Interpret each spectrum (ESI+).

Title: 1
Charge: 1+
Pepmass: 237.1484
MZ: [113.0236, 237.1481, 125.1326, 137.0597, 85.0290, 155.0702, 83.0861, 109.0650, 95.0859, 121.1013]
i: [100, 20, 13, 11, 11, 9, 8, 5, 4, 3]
The ion is C14H21O3+. Estimated probability 1.00. RT 9.3 min.
Assigned peaks: 83.0861 C6H11+ (loss of C8H10O3); 85.0290 C4H5O2+ (loss of C10H16O); 95.0859 C7H11+ (loss of C7H10O3); 109.0650 C7H9O+ (loss of C7H12O2); 113.0236 C5H5O3+ (loss of C9H16); 125.1326 C9H17+ (loss of C5H4O3); 137.0597 C8H9O2+ (loss of C6H12O); 155.0702 C8H11O3+ (loss of C6H10); 237.1481 precursor

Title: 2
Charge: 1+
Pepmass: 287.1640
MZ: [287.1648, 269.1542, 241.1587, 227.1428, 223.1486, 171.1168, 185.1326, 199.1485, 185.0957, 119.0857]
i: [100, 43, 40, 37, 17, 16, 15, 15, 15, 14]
The ion is C18H23O3+. Estimated probability 1.00. RT 9.4 min.
Assigned peaks: 119.0857 C9H11+ (loss of C9H12O3); 171.1168 C13H15+ (loss of C5H8O3); 185.1326 C14H17+ (loss of C4H6O3); 199.1485 C15H19+ (loss of C3H4O3); 223.1486 C17H19+ (loss of CH2O2 + H2O); 241.1587 C17H21O+ (loss of CH2O2); 269.1542 C18H21O2+ (loss of H2O); 287.1648 precursor

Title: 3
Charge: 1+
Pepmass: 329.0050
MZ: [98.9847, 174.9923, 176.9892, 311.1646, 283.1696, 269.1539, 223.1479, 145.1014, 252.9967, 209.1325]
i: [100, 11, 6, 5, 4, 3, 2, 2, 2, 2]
Unknown. RT 9.3 min.

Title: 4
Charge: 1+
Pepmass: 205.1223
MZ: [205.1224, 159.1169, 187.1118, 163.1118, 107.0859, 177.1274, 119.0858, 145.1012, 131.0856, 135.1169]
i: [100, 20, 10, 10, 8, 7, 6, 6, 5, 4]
The ion is C13H17O2+. Estimated probability 1.00. RT 9.3 min.
Assigned peaks: 107.0859 C8H11+ (loss of C5H6O2); 119.0858 C9H11+ (loss of C4H6O2); 131.0856 C10H11+ (loss of C3H6O2); 135.1169 C10H15+ (loss of C3H2O2); 159.1169 C12H15+ (loss of CH2O2); 163.1118 C11H15O+ (loss of C2H2O); 177.1274 C12H17O+ (loss of CO); 187.1118 C13H15O+ (loss of H2O); 205.1224 precursor

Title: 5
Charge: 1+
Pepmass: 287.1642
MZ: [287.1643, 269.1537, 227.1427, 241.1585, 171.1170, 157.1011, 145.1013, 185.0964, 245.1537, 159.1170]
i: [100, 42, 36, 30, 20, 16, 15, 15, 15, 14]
The ion is C18H23O3+. Estimated probability 1.00. RT 9.3 min.
Assigned peaks: 157.1011 C12H13+ (loss of C6H10O3); 159.1170 C12H15+ (loss of C6H8O3); 171.1170 C13H15+ (loss of C5H8O3); 185.0964 C13H13O+ (loss of C5H10O2); 245.1537 C16H21O2+ (loss of C2H2O); 269.1537 C18H21O2+ (loss of H2O); 287.1643 precursor

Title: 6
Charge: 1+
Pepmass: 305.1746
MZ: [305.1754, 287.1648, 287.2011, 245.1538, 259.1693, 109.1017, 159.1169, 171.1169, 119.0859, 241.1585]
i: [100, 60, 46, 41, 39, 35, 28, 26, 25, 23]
The ion is C18H25O4+. Estimated probability 1.00. RT 9.5 min.
Assigned peaks: 109.1017 C8H13+ (loss of C10H12O4); 119.0859 C9H11+ (loss of C9H14O4); 159.1169 C12H15+ (loss of C6H10O4); 171.1169 C13H15+ (loss of C5H10O4); 241.1585 C17H21O+ (loss of CH2O2 + H2O); 245.1538 C16H21O2+ (loss of C2H4O2); 259.1693 C17H23O2+ (loss of CH2O2); 287.1648 C18H23O3+ (loss of H2O); 305.1754 precursor

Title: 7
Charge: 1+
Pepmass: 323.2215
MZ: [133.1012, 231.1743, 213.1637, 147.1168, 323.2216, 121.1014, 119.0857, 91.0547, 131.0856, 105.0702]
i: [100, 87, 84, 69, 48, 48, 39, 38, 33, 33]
The ion is C19H31O4+. Estimated probability 1.00. RT 9.3 min.
Assigned peaks: 91.0547 C7H7+; 105.0702 C8H9+; 119.0857 C9H11+; 121.1014 C9H13+; 131.0856 C10H11+ (loss of C9H20O4); 133.1012 C10H13+ (loss of C9H18O4); 147.1168 C11H15+ (loss of C8H16O4); 213.1637 C16H21+ (loss of C3H10O4); 231.1743 C16H23O+ (loss of C3H8O3); 323.2216 precursor

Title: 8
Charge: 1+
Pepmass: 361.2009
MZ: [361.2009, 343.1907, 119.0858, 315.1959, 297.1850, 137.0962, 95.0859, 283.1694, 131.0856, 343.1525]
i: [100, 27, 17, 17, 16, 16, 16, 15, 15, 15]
The ion is C21H29O5+. Estimated probability 1.00. RT 9.4 min.
Assigned peaks: 95.0859 C7H11+; 119.0858 C9H11+; 131.0856 C10H11+; 137.0962 C9H13O+; 283.1694 C19H23O2+ (loss of C2H6O3); 297.1850 C20H25O2+ (loss of CH2O2 + H2O); 315.1959 C20H27O3+ (loss of CH2O2); 343.1907 C21H27O4+ (loss of H2O); 361.2009 precursor

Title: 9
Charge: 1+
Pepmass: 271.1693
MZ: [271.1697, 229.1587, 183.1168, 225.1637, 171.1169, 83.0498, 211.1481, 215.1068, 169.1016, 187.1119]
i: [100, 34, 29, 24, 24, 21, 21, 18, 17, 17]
The ion is C18H23O2+. Estimated probability 0.99. RT 9.4 min.
Assigned peaks: 83.0498 C5H7O+ (loss of C13H16O); 169.1016 C13H13+ (loss of C5H10O2); 171.1169 C13H15+ (loss of C5H8O2); 183.1168 C14H15+ (loss of C4H8O2); 187.1119 C13H15O+ (loss of C5H8O); 211.1481 C16H19+ (loss of C2H4O2); 215.1068 C14H15O2+ (loss of C4H8); 225.1637 C17H21+ (loss of CH2O2); 229.1587 C16H21O+ (loss of C2H2O); 271.1697 precursor

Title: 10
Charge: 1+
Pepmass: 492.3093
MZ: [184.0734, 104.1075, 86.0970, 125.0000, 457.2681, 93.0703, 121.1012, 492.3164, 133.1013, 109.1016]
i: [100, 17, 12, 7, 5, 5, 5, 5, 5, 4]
[M+H]+ of LPC 16:2, C24H46NO7P (rule-based lipid annotation). Double-bond position and branching are not determined. RT 9.4 min.
Assigned peaks: 86.0970 C5H12N+; 93.0703 C7H9+; 104.1075 C5H14NO+; 109.1016 C8H13+; 121.1012 C9H13+; 125.0000 C2H6O4P+; 133.1013 C10H13+; 184.0734 C5H15NO4P+

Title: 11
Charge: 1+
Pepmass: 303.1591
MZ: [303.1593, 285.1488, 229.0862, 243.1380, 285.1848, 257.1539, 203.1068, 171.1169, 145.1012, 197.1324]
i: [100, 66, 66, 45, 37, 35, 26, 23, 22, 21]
The ion is C18H23O4+. Estimated probability 1.00. RT 9.4 min.
Assigned peaks: 171.1169 C13H15+ (loss of C5H8O4); 197.1324 C15H17+ (loss of C3H6O4); 203.1068 C13H15O2+ (loss of C5H8O2); 229.0862 C14H13O3+ (loss of C4H10O); 243.1380 C16H19O2+ (loss of C2H4O2); 257.1539 C17H21O2+ (loss of CH2O2); 285.1488 C18H21O3+ (loss of H2O); 303.1593 precursor

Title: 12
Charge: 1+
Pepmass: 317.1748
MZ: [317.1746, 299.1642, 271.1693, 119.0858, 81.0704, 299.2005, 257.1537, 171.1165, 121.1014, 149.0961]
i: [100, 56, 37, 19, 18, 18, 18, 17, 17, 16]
The ion is C19H25O4+. Estimated probability 1.00. RT 9.4 min.
Assigned peaks: 81.0704 C6H9+; 119.0858 C9H11+ (loss of C10H14O4); 121.1014 C9H13+ (loss of C10H12O4); 149.0961 C10H13O+ (loss of C9H12O3); 171.1165 C13H15+ (loss of C6H10O4); 257.1537 C17H21O2+ (loss of C2H4O2); 271.1693 C18H23O2+ (loss of CH2O2); 299.1642 C19H23O3+ (loss of H2O); 317.1746 precursor

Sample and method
Source given for the study: environmental samples
Mass spectrometer: Q Exactive
Preparation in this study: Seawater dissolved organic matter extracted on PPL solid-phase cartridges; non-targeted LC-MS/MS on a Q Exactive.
Extract: PPL solid-phase extraction
Material: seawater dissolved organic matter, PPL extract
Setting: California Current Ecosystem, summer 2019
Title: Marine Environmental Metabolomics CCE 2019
